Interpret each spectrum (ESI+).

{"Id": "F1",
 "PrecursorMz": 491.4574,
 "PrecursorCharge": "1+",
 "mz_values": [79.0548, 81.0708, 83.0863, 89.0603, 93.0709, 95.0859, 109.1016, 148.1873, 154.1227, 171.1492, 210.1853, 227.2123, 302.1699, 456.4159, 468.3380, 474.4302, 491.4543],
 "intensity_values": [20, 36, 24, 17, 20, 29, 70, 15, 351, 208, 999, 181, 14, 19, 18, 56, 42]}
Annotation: Assigned ions: 210.1853 C13H24NO+, 171.1492 C9H19N2O+, 154.1227 C9H16NO+. Composition C31H59N2O2+; not identified further. Estimated probability 0.94. RT 707 s.

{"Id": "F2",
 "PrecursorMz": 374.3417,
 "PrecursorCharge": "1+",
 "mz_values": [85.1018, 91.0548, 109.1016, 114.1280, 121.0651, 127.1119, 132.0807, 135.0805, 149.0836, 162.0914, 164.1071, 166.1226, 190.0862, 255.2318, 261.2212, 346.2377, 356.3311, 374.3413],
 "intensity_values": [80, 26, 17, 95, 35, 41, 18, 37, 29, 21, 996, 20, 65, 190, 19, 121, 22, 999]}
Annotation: C25H44NO+; most likely C25H43NO as [M+H]+. No structure assigned. Estimated probability 0.76. RT 604 s.

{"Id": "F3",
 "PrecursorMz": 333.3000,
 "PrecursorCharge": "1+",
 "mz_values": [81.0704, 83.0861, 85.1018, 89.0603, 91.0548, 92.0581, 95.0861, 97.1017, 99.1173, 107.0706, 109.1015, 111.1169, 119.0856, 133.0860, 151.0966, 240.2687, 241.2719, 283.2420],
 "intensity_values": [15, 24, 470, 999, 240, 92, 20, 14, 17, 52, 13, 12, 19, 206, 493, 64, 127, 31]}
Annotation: Composition C19H41O4+; not identified further. Likely class: Organooxygen compounds. Estimated probability 1.00. RT 653 s.

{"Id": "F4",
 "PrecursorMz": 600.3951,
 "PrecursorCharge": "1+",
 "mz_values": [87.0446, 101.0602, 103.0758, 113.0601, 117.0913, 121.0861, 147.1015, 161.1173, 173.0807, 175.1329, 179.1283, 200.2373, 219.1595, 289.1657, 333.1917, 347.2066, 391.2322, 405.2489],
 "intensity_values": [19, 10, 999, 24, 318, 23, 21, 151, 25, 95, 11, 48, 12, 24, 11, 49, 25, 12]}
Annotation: C28H58NO12+; most likely C28H54O12 as [M+NH4]+. No structure assigned. Likely class: Organooxygen compounds. Estimated probability 0.99. RT 559 s.

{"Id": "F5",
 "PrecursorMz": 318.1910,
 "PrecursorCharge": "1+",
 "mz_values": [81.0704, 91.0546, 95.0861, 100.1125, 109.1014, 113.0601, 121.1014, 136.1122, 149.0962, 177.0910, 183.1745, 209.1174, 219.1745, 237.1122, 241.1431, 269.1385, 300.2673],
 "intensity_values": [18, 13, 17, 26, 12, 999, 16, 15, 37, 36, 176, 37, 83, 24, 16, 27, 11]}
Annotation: Peaks explained: 183.1745 C12H23O+, 113.0601 C6H9O2+. C15H28NO6+; most likely C15H24O6 as [M+NH4]+. No structure assigned. Estimated probability 0.93. RT 559 s.
Ranked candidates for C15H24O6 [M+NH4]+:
- 2-[2-(2-prop-2-enoyloxypropoxy)propoxy]propyl prop-2-enoate, C=CC(=O)OCC(C)OCC(C)OCC(C)OC(=O)C=C: 0.07
- C=C(C)C(=O)OCCOCCCOCCOC(=O)C(=C)C: 0.04
- something else: 0.89

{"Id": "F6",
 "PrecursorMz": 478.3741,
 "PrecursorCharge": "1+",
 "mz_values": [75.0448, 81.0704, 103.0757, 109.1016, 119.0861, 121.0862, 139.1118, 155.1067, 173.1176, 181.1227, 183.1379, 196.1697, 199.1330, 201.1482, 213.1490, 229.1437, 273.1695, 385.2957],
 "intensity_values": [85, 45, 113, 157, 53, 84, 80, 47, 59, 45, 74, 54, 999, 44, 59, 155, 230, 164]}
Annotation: Main product ions: 385.2957 C22H41O5+, 199.1330 C11H19O3+. C25H52NO7+; most likely C25H48O7 as [M+NH4]+. No structure assigned. Estimated probability 0.92. RT 666 s.

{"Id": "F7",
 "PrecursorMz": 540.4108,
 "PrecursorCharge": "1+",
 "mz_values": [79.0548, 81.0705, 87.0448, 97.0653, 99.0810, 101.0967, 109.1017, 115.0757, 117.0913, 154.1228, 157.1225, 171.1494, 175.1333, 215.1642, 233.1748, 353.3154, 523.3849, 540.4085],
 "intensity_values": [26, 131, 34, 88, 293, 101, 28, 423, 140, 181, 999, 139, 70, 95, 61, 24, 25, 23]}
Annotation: Assigned ions: 157.1225 C9H17O2+, 115.0757 C6H11O2+, 99.0810 C6H11O+. C27H58NO9+; most likely C27H54O9 as [M+NH4]+. No structure assigned. Estimated probability 0.95. RT 594 s.
Ranked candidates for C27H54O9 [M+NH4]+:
- C=CCOCC(C)OCC(C)OCC(C)OCC(C)OCC(C)OCC(C)OCC(C)OCC(C)O (in silico): 0.20
- something else: 0.80

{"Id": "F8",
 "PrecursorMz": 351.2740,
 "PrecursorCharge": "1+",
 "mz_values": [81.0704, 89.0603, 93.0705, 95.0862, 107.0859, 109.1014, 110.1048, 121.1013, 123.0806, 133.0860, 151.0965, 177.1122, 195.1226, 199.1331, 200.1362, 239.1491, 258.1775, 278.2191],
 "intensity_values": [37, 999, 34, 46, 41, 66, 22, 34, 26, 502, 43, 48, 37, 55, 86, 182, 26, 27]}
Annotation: Peaks explained: 133.0860 C6H13O3+, 89.0603 C4H9O2+. C18H39O6+; most likely C18H38O6 as [M+H]+. No structure assigned. Estimated probability 0.94. RT 569 s.
Ranked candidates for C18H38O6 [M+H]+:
- 3,6,9,12,15-Pentaoxatricosan-1-ol, CCCCCCCCOCCOCCOCCOCCOCCO: 0.50
- CCCCCC(CC)OCCOCCOCCOCCOCCO: 0.04
- something else: 0.46

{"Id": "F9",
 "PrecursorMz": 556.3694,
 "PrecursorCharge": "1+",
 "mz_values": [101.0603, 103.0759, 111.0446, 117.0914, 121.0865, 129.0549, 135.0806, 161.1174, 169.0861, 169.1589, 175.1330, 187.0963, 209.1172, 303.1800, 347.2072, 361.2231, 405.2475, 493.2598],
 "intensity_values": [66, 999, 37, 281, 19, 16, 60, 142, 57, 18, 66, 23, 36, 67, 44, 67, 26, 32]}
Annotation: Main product ions: 117.0914 C6H13O2+, 103.0759 C5H11O2+. C26H54NO11+; most likely C26H50O11 as [M+NH4]+. No structure assigned. Estimated probability 0.94. RT 550 s.

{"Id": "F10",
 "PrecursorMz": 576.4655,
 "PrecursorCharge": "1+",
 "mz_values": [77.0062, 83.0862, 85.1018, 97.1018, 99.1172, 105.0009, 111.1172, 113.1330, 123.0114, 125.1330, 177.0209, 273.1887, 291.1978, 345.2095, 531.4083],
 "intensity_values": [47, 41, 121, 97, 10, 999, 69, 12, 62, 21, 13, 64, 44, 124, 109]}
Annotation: Fragment formulas: 531.4083 C30H59O5S+, 105.0009 C3H5O2S+, 85.1018 C6H13+. Composition C32H66NO5S+; not identified further. Estimated probability 0.96. RT 783 s.

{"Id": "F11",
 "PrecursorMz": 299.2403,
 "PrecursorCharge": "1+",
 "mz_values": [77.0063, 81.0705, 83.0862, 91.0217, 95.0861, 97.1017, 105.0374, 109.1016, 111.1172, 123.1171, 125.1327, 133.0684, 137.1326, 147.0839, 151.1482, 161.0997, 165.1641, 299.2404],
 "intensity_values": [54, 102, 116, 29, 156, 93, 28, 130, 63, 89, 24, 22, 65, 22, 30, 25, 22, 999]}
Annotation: Peaks explained: 109.1016 C8H13+, 95.0861 C7H11+. C18H35OS+; most likely C18H34OS as [M+H]+. No structure assigned. Estimated probability 0.91. RT 655 s.

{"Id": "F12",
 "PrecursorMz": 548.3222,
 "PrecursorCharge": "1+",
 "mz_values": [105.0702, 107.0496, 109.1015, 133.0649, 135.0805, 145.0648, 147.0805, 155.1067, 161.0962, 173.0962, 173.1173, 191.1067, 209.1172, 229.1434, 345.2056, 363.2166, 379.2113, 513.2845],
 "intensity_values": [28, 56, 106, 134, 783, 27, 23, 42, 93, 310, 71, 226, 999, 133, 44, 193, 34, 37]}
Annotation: Assigned ions: 209.1172 C12H17O3+, 135.0805 C9H11O+. C30H46NO8+; most likely C30H42O8 as [M+NH4]+. No structure assigned. Estimated probability 0.99. RT 582 s.

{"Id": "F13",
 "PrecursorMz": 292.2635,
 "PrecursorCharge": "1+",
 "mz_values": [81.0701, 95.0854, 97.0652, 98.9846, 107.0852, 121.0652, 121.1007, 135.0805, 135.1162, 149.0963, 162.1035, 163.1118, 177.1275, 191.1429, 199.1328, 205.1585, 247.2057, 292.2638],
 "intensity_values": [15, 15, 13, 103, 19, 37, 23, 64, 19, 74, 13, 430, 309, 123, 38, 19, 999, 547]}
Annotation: Main product ions: 247.2057 C17H27O+, 191.1429 C13H19O+, 177.1275 C12H17O+, 163.1118 C11H15O+, 149.0963 C10H13O+, 135.0805 C9H11O+. Composition C19H34NO+; not identified further. Estimated probability 1.00. RT 545 s.

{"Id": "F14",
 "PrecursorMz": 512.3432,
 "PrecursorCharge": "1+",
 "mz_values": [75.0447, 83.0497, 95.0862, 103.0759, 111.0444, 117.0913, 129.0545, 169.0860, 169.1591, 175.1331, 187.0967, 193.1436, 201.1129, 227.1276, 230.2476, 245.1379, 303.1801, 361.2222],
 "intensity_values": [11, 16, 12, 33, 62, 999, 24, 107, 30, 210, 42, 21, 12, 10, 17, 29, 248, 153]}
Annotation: Assigned ions: 175.1331 C9H19O3+, 169.0860 C9H13O3+, 117.0913 C6H13O2+. C24H50NO10+; most likely C24H46O10 as [M+NH4]+. No structure assigned. Estimated probability 0.95. RT 554 s.

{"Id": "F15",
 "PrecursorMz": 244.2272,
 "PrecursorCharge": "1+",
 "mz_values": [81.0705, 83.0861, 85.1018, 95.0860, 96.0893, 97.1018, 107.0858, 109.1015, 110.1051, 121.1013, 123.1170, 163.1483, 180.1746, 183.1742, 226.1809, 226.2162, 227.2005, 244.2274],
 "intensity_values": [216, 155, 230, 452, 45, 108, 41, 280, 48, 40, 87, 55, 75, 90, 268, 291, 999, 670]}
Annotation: Fragment formulas: 227.2005 C14H27O2+, 109.1015 C8H13+, 95.0860 C7H11+. Composition C14H30NO2+; not identified further. Estimated probability 1.00. RT 580 s.

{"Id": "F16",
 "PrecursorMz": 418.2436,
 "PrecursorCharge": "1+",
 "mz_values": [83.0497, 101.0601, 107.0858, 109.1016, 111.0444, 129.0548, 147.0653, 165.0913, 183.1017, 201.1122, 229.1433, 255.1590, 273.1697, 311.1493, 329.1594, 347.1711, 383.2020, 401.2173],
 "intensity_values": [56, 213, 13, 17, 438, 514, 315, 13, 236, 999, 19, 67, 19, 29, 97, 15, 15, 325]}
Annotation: Fragments: 201.1122 C10H17O4+, 129.0548 C6H9O3+, 111.0444 C6H7O2+. Tentative: (AA-BD)2 cylic (C20H32O8, [M+NH4]+), O=C1CCCCC(=O)OCCCCOC(=O)CCCCC(=O)OCCCCO1, or a close isomer. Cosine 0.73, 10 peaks. RT 573 s.

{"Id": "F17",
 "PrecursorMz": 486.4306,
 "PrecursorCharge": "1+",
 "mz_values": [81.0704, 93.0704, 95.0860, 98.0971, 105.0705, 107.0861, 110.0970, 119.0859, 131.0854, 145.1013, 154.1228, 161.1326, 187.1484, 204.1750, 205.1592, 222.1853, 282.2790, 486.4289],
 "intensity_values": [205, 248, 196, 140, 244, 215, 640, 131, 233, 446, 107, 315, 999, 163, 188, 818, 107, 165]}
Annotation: Fragments: 222.1853 C14H24NO+, 187.1484 C14H19+, 110.0970 C7H12N+. Composition C32H56NO2+; not identified further. Estimated probability 0.98. RT 731 s.

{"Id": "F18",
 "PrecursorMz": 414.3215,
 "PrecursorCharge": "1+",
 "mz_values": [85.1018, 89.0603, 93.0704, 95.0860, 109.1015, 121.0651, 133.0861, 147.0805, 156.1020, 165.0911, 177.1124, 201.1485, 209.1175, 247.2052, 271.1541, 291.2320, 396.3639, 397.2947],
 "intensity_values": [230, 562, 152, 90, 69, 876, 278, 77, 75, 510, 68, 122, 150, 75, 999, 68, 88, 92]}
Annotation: Fragment formulas: 271.1541 C14H23O5+, 121.0651 C8H9O+. Composition C23H44NO5+; not identified further. Estimated probability 1.00. RT 643 s.

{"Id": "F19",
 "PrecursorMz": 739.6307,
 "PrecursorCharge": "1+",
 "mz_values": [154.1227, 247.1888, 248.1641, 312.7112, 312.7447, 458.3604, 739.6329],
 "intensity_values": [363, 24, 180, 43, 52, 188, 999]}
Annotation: Unknown. RT 750 s.

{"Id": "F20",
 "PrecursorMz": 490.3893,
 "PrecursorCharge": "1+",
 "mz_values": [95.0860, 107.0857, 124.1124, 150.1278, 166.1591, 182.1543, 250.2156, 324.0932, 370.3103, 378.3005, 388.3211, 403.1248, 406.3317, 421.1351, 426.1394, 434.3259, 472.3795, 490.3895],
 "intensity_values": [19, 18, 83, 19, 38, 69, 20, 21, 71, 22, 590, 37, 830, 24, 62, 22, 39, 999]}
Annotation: Peaks explained: 406.3317 C25H44NO3+, 388.3211 C25H42NO2+, 182.1543 C11H20NO+, 124.1124 C8H14N+. Composition C30H52NO4+; not identified further. Estimated probability 1.00. RT 597 s.

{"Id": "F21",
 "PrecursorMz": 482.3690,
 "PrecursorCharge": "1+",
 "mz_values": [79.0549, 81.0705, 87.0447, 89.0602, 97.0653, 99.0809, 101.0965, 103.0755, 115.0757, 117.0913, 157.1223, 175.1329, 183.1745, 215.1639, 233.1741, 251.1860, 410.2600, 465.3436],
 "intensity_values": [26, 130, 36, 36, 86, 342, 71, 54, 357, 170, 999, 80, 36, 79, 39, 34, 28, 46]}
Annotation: Assigned ions: 157.1223 C9H17O2+, 117.0913 C6H13O2+, 115.0757 C6H11O2+, 99.0809 C6H11O+, 97.0653 C6H9O+, 81.0705 C6H9+. C24H52NO8+; most likely C24H48O8 as [M+NH4]+. No structure assigned. Estimated probability 0.98. RT 575 s.
Ranked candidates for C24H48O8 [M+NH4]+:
- C=CCOCC(C)OCC(C)OCC(C)OCC(C)OCC(C)OCC(C)OCC(C)O (in silico): 0.16
- 1,5,9,13,17,21,25,29-octaoxacyclodotriacontane, C1COCCCOCCCOCCCOCCCOCCCOCCCOCCCOC1: 0.05
- CCC(C)(C)C(=O)OCCCOCCCOCCCOCCCOCCCOCCCO: 0.05
- something else: 0.74

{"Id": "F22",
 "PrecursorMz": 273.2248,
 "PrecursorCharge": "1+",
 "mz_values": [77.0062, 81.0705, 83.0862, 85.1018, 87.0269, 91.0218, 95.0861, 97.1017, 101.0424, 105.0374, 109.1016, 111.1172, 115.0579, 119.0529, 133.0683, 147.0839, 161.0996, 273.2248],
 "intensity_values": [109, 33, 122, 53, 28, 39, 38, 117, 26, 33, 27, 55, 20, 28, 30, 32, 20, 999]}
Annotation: Fragments: 111.1172 C8H15+, 97.1017 C7H13+, 91.0218 C3H7OS+, 85.1018 C6H13+, 83.0862 C6H11+, 77.0062 C2H5OS+. C16H33OS+; most likely C16H32OS as [M+H]+. No structure assigned. Estimated probability 0.90. RT 638 s.

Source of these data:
MS platform: Q Exactive
Run type: blank
Dataset: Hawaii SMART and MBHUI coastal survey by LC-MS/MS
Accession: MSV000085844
